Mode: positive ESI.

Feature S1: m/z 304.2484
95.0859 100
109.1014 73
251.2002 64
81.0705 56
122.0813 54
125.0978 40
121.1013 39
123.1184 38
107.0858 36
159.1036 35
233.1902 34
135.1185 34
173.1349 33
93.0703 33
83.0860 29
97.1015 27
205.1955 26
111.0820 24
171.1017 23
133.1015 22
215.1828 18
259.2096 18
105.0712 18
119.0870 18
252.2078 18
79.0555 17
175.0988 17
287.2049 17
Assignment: The ion is C16H34NO4+. (p = 0.99). RT = 4.6 min.
Annotated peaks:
81.0705 = C6H9+
83.0860 = C6H11+
93.0703 = C7H9+
95.0859 = C7H11+
97.1015 = C7H13+
107.0858 = C8H11+
109.1014 = C8H13+
133.1015 = C10H13+
205.1955 = C15H25+
233.1902 = C16H25O+
251.2002 = C16H27O2+

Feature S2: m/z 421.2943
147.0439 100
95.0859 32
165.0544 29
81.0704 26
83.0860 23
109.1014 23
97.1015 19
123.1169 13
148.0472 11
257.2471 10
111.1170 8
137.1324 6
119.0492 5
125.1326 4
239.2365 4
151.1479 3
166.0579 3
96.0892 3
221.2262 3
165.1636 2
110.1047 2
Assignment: The ion is C25H41O5+. (p = 1.00). RT = 5.0 min.
Annotated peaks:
81.0704 = C6H9+
83.0860 = C6H11+
95.0859 = C7H11+
97.1015 = C7H13+
109.1014 = C8H13+
111.1170 = C8H15+
119.0492 = C8H7O+
123.1169 = C9H15+
125.1326 = C9H17+
137.1324 = C10H17+
147.0439 = C9H7O2+
165.0544 = C9H9O3+
239.2365 = C16H31O+
257.2471 = C16H33O2+

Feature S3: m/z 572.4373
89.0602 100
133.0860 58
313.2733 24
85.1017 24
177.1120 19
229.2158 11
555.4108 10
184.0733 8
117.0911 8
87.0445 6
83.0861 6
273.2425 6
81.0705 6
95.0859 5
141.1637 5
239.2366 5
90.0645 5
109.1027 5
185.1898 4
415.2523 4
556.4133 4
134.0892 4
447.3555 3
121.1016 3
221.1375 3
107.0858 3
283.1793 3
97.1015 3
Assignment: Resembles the [M+NH4]+ spectrum of Polidocanol (CCCCCCCCCCCCOCCOCCOCCOCCOCCOCCOCCOCCOCCO, m/z 600.4681); the precursor differs by -C2H4. 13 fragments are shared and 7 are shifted. Formula C28H58O10, [M+NH4]+. The scaffold is a hypothesis. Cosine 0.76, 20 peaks. RT = 5.2 min.
Annotated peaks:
83.0861 = C6H11+
85.1017 = C6H13+
87.0445 = C4H7O2+
89.0602 = C4H9O2+
97.1015 = C7H13+
117.0911 = C6H13O2+
133.0860 = C6H13O3+
141.1637 = C10H21+
177.1120 = C8H17O4+
185.1898 = C12H25O+
229.2158 = C14H29O2+
273.2425 = C16H33O3+
555.4108 = C28H59O10+

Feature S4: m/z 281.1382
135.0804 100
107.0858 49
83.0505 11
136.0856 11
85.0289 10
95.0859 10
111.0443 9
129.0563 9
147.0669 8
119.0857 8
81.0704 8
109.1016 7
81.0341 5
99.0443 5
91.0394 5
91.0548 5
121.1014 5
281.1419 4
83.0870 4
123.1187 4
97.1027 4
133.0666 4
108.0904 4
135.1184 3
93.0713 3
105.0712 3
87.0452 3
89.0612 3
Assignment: The ion is C15H21O5+. (p = 0.99). RT = 4.9 min.
Possible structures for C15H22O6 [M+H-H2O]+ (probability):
Cc1ccc(C2OC(CO)C(O)C(C(O)CO)O2)cc1C, p=0.09
Cc1ccc(C2OCC(O)C(C(O)C(O)CO)O2)c(C)c1, p=0.05
none of these, p=0.86
Annotated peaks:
81.0341 = C5H5O+
81.0704 = C6H9+
85.0289 = C4H5O2+
91.0394 = C3H7O3+
91.0548 = C7H7+
95.0859 = C7H11+
99.0443 = C5H7O2+
107.0858 = C8H11+
109.1016 = C8H13+
111.0443 = C6H7O2+
119.0857 = C9H11+
135.0804 = C9H11O+
281.1419 = precursor

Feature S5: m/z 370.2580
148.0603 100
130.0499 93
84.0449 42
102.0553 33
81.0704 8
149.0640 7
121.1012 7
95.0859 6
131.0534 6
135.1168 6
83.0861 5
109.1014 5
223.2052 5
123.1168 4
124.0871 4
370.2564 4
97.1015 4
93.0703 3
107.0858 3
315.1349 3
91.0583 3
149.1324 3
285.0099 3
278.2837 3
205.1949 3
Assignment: Likely formula C20H35NO5 ([M+H]+, ion C20H36NO5+). Likely class: Carboxylic acids and derivatives. (p = 0.94). RT = 5.1 min.
Annotated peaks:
81.0704 = C6H9+
83.0861 = C6H11+
84.0449 = C4H6NO+
95.0859 = C7H11+
102.0553 = C4H8NO2+
109.1014 = C8H13+
130.0499 = C5H8NO3+
135.1168 = C10H15+
148.0603 = C5H10NO4+
223.2052 = C15H27O+
370.2564 = precursor

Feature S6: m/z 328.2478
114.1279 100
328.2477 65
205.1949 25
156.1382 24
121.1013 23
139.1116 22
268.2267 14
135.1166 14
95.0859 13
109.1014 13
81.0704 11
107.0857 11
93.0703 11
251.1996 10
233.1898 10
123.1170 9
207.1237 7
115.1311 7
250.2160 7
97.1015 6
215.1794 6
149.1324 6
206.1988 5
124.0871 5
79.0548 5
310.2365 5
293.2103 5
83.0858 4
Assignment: The ion is C18H34NO4+. (p = 0.98). RT = 4.6 min.
Annotated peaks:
79.0548 = C6H7+
81.0704 = C6H9+
83.0858 = C6H11+
93.0703 = C7H9+
95.0859 = C7H11+
97.1015 = C7H13+
107.0857 = C8H11+
109.1014 = C8H13+
114.1279 = C7H16N+
123.1170 = C9H15+
135.1166 = C10H15+
139.1116 = C9H15O+
149.1324 = C11H17+
156.1382 = C9H18NO+
205.1949 = C15H25+
215.1794 = C16H23+
233.1898 = C16H25O+
250.2160 = C16H28NO+
268.2267 = C16H30NO2+
293.2103 = C18H29O3+
328.2477 = precursor

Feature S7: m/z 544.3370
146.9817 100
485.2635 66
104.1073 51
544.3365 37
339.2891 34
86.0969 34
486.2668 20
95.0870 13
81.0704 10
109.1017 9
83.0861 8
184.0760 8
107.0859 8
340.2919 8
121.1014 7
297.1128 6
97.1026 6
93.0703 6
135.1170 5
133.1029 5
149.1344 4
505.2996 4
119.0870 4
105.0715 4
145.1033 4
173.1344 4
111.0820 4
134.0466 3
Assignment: Level 3: C26H52NO7P | [M+Na]+ | LPC 18:1 or isomer. Double-bond position and branching are not determined. (lysophosphatidylcholine). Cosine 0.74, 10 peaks. RT = 5.2 min.
Annotated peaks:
81.0704 = C6H9+
83.0861 = C6H11+
86.0969 = C5H12N+
104.1073 = C5H14NO+
109.1017 = C8H13+
135.1170 = C10H15+
146.9817 = C2H5NaO4P+
339.2891 = C21H39O3+
485.2635 = C23H43NaO7P+
544.3365 = precursor

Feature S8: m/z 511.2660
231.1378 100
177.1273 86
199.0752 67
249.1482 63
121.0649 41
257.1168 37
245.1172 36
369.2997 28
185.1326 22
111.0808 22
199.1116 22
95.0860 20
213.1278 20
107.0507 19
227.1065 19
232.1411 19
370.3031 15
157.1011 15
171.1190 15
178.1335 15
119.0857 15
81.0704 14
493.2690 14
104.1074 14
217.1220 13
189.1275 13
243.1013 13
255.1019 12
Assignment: Likely formula C30H38O7 ([M+H]+, ion C30H39O7+). Likely class: Prenol lipids. (p = 0.92). RT = 5.1 min.
Annotated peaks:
81.0704 = C6H9+
95.0860 = C7H11+
111.0808 = C7H11O+
119.0857 = C9H11+
121.0649 = C8H9O+
157.1011 = C12H13+
177.1273 = C12H17O+
185.1326 = C14H17+
189.1275 = C13H17O+
199.0752 = C13H11O2+
199.1116 = C14H15O+
213.1278 = C15H17O+
217.1220 = C14H17O2+
227.1065 = C15H15O2+
231.1378 = C15H19O2+
243.1013 = C15H15O3+
245.1172 = C15H17O3+
249.1482 = C15H21O3+
255.1019 = C16H15O3+
257.1168 = C16H17O3+

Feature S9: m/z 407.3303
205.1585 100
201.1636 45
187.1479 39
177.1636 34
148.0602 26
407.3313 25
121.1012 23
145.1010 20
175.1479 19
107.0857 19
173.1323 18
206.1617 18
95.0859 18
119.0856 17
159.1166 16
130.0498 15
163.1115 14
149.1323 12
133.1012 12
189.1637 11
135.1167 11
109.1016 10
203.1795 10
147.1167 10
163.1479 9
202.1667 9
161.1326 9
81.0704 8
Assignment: The ion is C29H43O+. (p = 0.97). RT = 4.8 min.
Annotated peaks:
81.0704 = C6H9+
95.0859 = C7H11+
107.0857 = C8H11+
109.1016 = C8H13+
119.0856 = C9H11+
133.1012 = C10H13+
135.1167 = C10H15+
145.1010 = C11H13+
147.1167 = C11H15+
149.1323 = C11H17+
159.1166 = C12H15+
161.1326 = C12H17+
163.1115 = C11H15O+
163.1479 = C12H19+
173.1323 = C13H17+
175.1479 = C13H19+
177.1636 = C13H21+
187.1479 = C14H19+
189.1637 = C14H21+
201.1636 = C15H21+
203.1795 = C15H23+
205.1585 = C14H21O+
407.3313 = precursor

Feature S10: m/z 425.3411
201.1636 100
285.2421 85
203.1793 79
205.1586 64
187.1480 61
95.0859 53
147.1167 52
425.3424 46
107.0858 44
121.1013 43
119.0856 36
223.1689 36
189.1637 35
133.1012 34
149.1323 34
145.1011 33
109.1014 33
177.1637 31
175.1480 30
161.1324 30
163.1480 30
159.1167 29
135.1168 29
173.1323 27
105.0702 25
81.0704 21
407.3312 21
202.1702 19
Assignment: Likely formula C29H44O2 ([M+H]+, ion C29H45O2+). Likely class: Prenol lipids. (p = 0.90). RT = 4.8 min.
Possible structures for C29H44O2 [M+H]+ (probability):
CC1(C)CCC2=C(C1)C1CCC3C4(C)CCC(=O)C(C)(C)C4CCC3(C)C1(C)CC2=O (in silico), p=0.11
CC1CCC2(C=O)CCC3(C)C(=CCC4C5(C)CCC(=O)C(C)(C)C5CCC43C)C2C1, p=0.05
none of these, p=0.84
Annotated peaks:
81.0704 = C6H9+
95.0859 = C7H11+
105.0702 = C8H9+
107.0858 = C8H11+
109.1014 = C8H13+
119.0856 = C9H11+
133.1012 = C10H13+
135.1168 = C10H15+
145.1011 = C11H13+
147.1167 = C11H15+
149.1323 = C11H17+
159.1167 = C12H15+
161.1324 = C12H17+
163.1480 = C12H19+
173.1323 = C13H17+
175.1480 = C13H19+
177.1637 = C13H21+
187.1480 = C14H19+
189.1637 = C14H21+
201.1636 = C15H21+
203.1793 = C15H23+
205.1586 = C14H21O+
223.1689 = C14H23O2+
407.3312 = C29H43O+
425.3424 = precursor

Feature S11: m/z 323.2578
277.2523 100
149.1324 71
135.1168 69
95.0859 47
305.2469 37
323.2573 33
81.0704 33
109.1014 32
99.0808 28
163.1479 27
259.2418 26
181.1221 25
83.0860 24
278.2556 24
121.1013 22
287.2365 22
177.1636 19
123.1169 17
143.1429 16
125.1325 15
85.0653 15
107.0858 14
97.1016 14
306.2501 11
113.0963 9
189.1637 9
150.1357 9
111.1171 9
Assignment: Likely formula C20H34O3 ([M+H]+, ion C20H35O3+). Likely class: Prenol lipids. (p = 0.86). RT = 5.1 min.
Possible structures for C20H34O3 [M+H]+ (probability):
Imbricatolic Acid, C=C1CCC2C(C)(C(=O)O)CCCC2(C)C1CCC(C)CCO, p=0.13
none of these, p=0.87
Annotated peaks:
81.0704 = C6H9+
83.0860 = C6H11+
85.0653 = C5H9O+
95.0859 = C7H11+
97.1016 = C7H13+
99.0808 = C6H11O+
107.0858 = C8H11+
109.1014 = C8H13+
111.1171 = C8H15+
113.0963 = C7H13O+
123.1169 = C9H15+
125.1325 = C9H17+
135.1168 = C10H15+
143.1429 = C9H19O+
149.1324 = C11H17+
163.1479 = C12H19+
177.1636 = C13H21+
181.1221 = C11H17O2+
189.1637 = C14H21+
259.2418 = C19H31+
277.2523 = C19H33O+
287.2365 = C20H31O+
305.2469 = C20H33O2+
323.2573 = precursor

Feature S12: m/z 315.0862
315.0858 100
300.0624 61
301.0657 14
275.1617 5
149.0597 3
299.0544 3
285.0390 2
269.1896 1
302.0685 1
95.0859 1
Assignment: Pectolinarigenin, COc1ccc(-c2cc(=O)c3c(O)c(OC)c(O)cc3o2)cc1 or a close isomer (C17H14O6, [M+H]+). Likely class: Flavonoids. (p = 0.91). RT = 4.7 min.
Possible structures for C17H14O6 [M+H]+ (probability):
Pectolinarigenin, COc1ccc(-c2cc(=O)c3c(O)c(OC)c(O)cc3o2)cc1, p=0.46
ladanein, COc1ccc(-c2cc(=O)c3c(O)c(O)c(OC)cc3o2)cc1, p=0.07
none of these, p=0.47
Annotated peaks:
149.0597 = C9H9O2+
299.0544 = C16H11O6+
300.0624 = C16H12O6+•
315.0858 = precursor

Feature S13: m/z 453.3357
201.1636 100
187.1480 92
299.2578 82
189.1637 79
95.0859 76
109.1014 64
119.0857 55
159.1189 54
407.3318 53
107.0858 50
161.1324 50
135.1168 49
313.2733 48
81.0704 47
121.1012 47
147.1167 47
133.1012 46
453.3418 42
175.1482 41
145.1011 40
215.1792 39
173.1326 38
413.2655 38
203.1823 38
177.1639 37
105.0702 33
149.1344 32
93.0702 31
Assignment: The ion is C30H45O3+. Likely class: Prenol lipids. (p = 1.00). RT = 5.0 min.
Annotated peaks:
81.0704 = C6H9+
93.0702 = C7H9+
95.0859 = C7H11+
105.0702 = C8H9+
107.0858 = C8H11+
109.1014 = C8H13+
119.0857 = C9H11+
133.1012 = C10H13+
135.1168 = C10H15+
145.1011 = C11H13+
147.1167 = C11H15+
161.1324 = C12H17+
173.1326 = C13H17+
175.1482 = C13H19+
177.1639 = C13H21+
187.1480 = C14H19+
189.1637 = C14H21+
201.1636 = C15H21+
215.1792 = C16H23+
299.2578 = C18H35O3+
313.2733 = C19H37O3+
407.3318 = C29H43O+
453.3418 = precursor

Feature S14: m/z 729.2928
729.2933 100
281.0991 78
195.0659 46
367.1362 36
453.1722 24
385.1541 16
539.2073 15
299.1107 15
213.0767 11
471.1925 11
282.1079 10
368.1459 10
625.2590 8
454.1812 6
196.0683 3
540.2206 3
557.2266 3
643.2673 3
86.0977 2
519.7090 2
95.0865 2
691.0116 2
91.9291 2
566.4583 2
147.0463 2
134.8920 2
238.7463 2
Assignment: Likely formula C32H50O17 ([M+Na]+, ion C32H50NaO17+). Likely class: Carboxylic acids and derivatives. (p = 0.99). RT = 4.7 min.
Possible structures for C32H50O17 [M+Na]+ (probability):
CC(O)CC(=O)OC(C)CC(=O)OC(C)CC(=O)OC(C)CC(=O)OC(C)CC(=O)OC(C)CC(=O)OC(C)CC(=O)OC(C)CC(=O)O (in silico), p=0.23
none of these, p=0.77
Annotated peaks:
195.0659 = C10H11O4+
213.0767 = C10H13O5+
281.0991 = C12H18NaO6+
299.1107 = C12H20NaO7+
367.1362 = C16H24NaO8+
453.1722 = C20H30NaO10+
729.2933 = precursor

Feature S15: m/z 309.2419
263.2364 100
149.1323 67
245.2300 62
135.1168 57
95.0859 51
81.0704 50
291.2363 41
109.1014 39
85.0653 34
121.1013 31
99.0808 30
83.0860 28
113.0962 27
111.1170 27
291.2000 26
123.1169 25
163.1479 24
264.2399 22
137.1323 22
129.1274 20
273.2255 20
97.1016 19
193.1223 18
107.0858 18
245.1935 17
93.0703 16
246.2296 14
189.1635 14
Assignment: The ion is C19H33O3+. (p = 1.00). RT = 4.9 min.
Annotated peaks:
81.0704 = C6H9+
83.0860 = C6H11+
85.0653 = C5H9O+
93.0703 = C7H9+
95.0859 = C7H11+
97.1016 = C7H13+
99.0808 = C6H11O+
107.0858 = C8H11+
109.1014 = C8H13+
111.1170 = C8H15+
113.0962 = C7H13O+
123.1169 = C9H15+
129.1274 = C8H17O+
135.1168 = C10H15+
137.1323 = C10H17+
149.1323 = C11H17+
163.1479 = C12H19+
189.1635 = C14H21+
193.1223 = C12H17O2+
263.2364 = C18H31O+

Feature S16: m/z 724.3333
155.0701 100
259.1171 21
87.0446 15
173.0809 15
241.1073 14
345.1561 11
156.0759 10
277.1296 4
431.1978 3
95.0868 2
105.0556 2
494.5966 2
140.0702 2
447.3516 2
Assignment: Likely formula C32H50O17 ([M+NH4]+, ion C32H54NO17+). Likely class: Carboxylic acids and derivatives. (p = 0.98). RT = 4.7 min.
Possible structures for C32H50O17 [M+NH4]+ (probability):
CC(O)CC(=O)OC(C)CC(=O)OC(C)CC(=O)OC(C)CC(=O)OC(C)CC(=O)OC(C)CC(=O)OC(C)CC(=O)OC(C)CC(=O)O (in silico), p=0.24
none of these, p=0.76
Annotated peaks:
87.0446 = C4H7O2+
155.0701 = C8H11O3+
173.0809 = C8H13O4+
241.1073 = C12H17O5+
259.1171 = C12H19O6+
277.1296 = C12H21O7+
345.1561 = C16H25O8+

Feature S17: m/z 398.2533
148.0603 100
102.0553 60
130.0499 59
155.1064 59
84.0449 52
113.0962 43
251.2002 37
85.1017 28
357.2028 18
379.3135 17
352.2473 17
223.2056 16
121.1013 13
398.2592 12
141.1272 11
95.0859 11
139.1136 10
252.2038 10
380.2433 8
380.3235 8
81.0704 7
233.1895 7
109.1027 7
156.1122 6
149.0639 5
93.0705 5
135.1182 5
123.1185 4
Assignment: Likely formula C21H35NO6 ([M+H]+, ion C21H36NO6+). Likely class: Carboxylic acids and derivatives. (p = 0.97). RT = 4.6 min.
Annotated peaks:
81.0704 = C6H9+
84.0449 = C4H6NO+
85.1017 = C6H13+
93.0705 = C7H9+
95.0859 = C7H11+
102.0553 = C4H8NO2+
113.0962 = C7H13O+
130.0499 = C5H8NO3+
141.1272 = C9H17O+
148.0603 = C5H10NO4+
155.1064 = C9H15O2+
223.2056 = C15H27O+
233.1895 = C16H25O+
251.2002 = C16H27O2+
352.2473 = C20H34NO4+
380.2433 = C21H34NO5+

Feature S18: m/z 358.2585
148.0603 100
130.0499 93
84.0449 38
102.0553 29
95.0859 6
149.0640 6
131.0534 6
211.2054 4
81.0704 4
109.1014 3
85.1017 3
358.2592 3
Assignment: Level 2: C19H35NO5 | [M+H]+ | C(CCCC)CCCCCCCCC(=O)NC(CCC(=O)O)C(=O)O Chain, branch and double-bond positions are not determined. RT = 5.2 min.
Annotated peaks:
81.0704 = C6H9+
84.0449 = C4H6NO+
85.1017 = C6H13+
95.0859 = C7H11+
102.0553 = C4H8NO2+
109.1014 = C8H13+
130.0499 = C5H8NO3+
148.0603 = C5H10NO4+
211.2054 = C14H27O+
358.2592 = precursor

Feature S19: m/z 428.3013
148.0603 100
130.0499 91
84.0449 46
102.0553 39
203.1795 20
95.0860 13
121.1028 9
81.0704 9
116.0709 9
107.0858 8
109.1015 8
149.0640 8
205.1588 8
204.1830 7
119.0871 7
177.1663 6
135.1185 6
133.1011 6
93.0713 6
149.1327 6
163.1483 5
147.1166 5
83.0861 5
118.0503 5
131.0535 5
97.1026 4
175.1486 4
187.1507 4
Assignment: Likely formula C23H41NO6 ([M+H]+, ion C23H42NO6+). Likely class: Carboxylic acids and derivatives. (p = 0.92). RT = 4.8 min.
Annotated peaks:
81.0704 = C6H9+
83.0861 = C6H11+
84.0449 = C4H6NO+
95.0860 = C7H11+
102.0553 = C4H8NO2+
107.0858 = C8H11+
109.1015 = C8H13+
116.0709 = C5H10NO2+
118.0503 = C4H8NO3+
130.0499 = C5H8NO3+
133.1011 = C10H13+
147.1166 = C11H15+
148.0603 = C5H10NO4+
149.1327 = C11H17+
163.1483 = C12H19+
175.1486 = C13H19+
203.1795 = C15H23+
205.1588 = C14H21O+

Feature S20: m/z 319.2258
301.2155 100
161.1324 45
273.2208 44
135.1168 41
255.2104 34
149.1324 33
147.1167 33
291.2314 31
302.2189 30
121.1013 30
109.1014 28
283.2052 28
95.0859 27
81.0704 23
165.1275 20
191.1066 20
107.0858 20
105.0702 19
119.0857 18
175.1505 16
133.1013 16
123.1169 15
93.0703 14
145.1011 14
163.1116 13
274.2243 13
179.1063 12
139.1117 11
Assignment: The ion is C20H31O3+. (p = 1.00). RT = 4.9 min.
Annotated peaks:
81.0704 = C6H9+
93.0703 = C7H9+
95.0859 = C7H11+
105.0702 = C8H9+
107.0858 = C8H11+
109.1014 = C8H13+
119.0857 = C9H11+
123.1169 = C9H15+
133.1013 = C10H13+
135.1168 = C10H15+
139.1117 = C9H15O+
145.1011 = C11H13+
147.1167 = C11H15+
149.1324 = C11H17+
161.1324 = C12H17+
163.1116 = C11H15O+
165.1275 = C11H17O+
179.1063 = C11H15O2+
191.1066 = C12H15O2+
255.2104 = C19H27+
273.2208 = C19H29O+
283.2052 = C20H27O+
291.2314 = C19H31O2+
301.2155 = C20H29O2+

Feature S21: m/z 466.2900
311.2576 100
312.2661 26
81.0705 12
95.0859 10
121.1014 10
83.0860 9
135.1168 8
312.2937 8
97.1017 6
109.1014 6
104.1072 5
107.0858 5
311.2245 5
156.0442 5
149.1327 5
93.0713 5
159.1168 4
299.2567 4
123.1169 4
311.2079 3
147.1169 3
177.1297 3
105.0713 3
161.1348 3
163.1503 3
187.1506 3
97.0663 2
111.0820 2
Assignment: Ion C22H45NO7P+; neutral C22H44NO7P, RDBE 2; structure open. RT = 4.9 min.
Annotated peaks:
81.0705 = C6H9+
83.0860 = C6H11+
95.0859 = C7H11+
97.1017 = C7H13+
104.1072 = C5H14NO+
107.0858 = C8H11+
109.1014 = C8H13+
135.1168 = C10H15+
149.1327 = C11H17+
156.0442 = C10H6NO+
311.2576 = C19H35O3+

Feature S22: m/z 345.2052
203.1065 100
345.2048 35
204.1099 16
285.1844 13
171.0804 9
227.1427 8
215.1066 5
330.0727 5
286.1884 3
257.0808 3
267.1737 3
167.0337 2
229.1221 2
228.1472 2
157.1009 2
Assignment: Likely formula C21H28O4 ([M+H]+, ion C21H29O4+). Likely class: Prenol lipids. (p = 0.95). RT = 4.7 min.
Possible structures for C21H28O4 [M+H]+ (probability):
Methyl 15-hydroxy-7-oxodehydroabietate, COC(=O)C1(C)CCCC2(C)c3ccc(C(C)(C)O)cc3C(=O)CC12, p=0.38
COC(=O)C1(C)CCCC2(C)c3cc(OC)c(C(C)=O)cc3CCC12, p=0.27
COC(=O)C1(C)CCCC2(C)c3cc(O)c(C(C)C)cc3C(=O)CC12, p=0.05
none of these, p=0.30
Annotated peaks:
171.0804 = C12H11O+
203.1065 = C13H15O2+
215.1066 = C14H15O2+
227.1427 = C16H19O+
285.1844 = C19H25O2+
345.2048 = precursor

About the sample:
Source given for the study: Homo sapiens
MS platform: Q Exactive
Preparation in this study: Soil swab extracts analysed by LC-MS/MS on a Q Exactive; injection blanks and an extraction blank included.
Material: soil beneath corpse left hip
Treatment: corpse decomposition
Time: 4 days since placement
Health: pre rupture
Setting: pine forest
Title: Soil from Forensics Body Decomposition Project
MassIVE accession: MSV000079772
